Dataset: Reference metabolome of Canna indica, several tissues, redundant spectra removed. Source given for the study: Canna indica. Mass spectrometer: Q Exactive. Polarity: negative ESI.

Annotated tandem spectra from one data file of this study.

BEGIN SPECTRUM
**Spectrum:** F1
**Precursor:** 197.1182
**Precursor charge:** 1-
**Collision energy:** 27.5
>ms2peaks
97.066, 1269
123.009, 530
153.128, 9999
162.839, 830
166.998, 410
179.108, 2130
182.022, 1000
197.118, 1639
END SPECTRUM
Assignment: Ion formula C11H17O3-; adduct and structure open. Confidence 1.00.

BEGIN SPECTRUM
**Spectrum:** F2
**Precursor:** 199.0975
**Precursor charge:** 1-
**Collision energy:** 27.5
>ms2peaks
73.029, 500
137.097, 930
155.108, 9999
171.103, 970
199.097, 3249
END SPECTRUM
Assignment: Ion formula C10H15O4-; adduct and structure open. Confidence 1.00.

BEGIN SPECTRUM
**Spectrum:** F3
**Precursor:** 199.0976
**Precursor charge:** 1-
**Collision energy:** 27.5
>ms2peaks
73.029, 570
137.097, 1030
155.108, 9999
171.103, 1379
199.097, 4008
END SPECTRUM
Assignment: Ion formula C10H15O4-; adduct and structure open. Confidence 1.00.

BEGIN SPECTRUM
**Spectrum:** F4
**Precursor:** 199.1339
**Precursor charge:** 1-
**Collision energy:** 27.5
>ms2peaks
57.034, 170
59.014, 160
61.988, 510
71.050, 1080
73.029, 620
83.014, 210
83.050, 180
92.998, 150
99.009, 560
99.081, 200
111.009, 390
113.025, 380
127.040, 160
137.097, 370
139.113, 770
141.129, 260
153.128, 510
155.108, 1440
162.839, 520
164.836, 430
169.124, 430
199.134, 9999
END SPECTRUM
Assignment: Ion formula C11H19O3-; adduct and structure open. Confidence 1.00.

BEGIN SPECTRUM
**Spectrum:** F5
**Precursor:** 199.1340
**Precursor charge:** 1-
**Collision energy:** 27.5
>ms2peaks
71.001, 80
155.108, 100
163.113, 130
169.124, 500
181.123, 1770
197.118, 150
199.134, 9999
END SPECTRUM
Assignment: Ion formula C11H19O3-; adduct and structure open. Confidence 1.00.

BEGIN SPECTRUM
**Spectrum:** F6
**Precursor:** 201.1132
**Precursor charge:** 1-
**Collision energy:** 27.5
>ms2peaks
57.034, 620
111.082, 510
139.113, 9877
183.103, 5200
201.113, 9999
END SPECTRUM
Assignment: Putatively Sebacic acid (C10H18O4, [M-H]-): O=C(O)CCCCCCCCC(=O)O In shorthand, FA 10:1;O2. Stereochemistry is not determined.

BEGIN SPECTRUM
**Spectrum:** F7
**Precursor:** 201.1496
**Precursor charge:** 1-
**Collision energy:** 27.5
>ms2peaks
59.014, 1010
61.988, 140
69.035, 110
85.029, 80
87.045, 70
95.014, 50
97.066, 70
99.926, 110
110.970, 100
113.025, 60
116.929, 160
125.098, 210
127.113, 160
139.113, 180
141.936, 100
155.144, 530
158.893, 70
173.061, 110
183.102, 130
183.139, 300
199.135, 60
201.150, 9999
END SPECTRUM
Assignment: Ion formula C11H21O3-; adduct and structure open. Confidence 1.00.

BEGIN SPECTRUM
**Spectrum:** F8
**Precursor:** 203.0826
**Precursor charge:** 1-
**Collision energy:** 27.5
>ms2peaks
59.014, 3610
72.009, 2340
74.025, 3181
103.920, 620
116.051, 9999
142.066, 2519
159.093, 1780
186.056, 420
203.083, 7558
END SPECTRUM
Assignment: [M-H]-, C11H12N2O2, C(c1c[nH]c2ccccc12)C(N)C(=O)O, Tryptophan [level 2]

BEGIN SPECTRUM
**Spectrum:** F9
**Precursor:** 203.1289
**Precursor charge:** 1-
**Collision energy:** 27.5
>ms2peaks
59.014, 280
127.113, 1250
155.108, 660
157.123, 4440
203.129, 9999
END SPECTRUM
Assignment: Ion formula C10H19O4-; adduct and structure open. Confidence 1.00.

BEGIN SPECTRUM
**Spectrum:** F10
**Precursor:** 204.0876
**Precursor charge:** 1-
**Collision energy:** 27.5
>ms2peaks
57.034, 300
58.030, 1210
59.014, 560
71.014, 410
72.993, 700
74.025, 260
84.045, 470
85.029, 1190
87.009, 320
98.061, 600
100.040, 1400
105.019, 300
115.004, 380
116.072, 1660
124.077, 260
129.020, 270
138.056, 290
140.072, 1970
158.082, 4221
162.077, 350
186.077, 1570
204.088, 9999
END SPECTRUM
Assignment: Ion formula C8H14NO5-; adduct and structure open. Confidence 0.99.

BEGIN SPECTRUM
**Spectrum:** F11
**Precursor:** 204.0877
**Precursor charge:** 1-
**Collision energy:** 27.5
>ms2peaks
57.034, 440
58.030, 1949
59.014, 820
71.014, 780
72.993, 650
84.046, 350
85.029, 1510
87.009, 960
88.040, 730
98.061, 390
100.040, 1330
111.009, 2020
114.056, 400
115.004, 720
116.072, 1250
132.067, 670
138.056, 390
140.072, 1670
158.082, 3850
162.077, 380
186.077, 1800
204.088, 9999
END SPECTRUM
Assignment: Ion formula C8H14NO5-; adduct and structure open. Confidence 0.99.

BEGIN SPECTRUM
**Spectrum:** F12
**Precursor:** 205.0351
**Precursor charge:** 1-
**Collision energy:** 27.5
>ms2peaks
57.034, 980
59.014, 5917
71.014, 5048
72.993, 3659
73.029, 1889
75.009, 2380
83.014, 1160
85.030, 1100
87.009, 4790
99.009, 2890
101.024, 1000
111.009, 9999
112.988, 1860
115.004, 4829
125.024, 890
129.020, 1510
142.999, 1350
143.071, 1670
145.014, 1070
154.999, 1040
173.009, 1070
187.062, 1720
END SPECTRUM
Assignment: Ion formula C7H9O7-; adduct and structure open. Confidence 1.00.
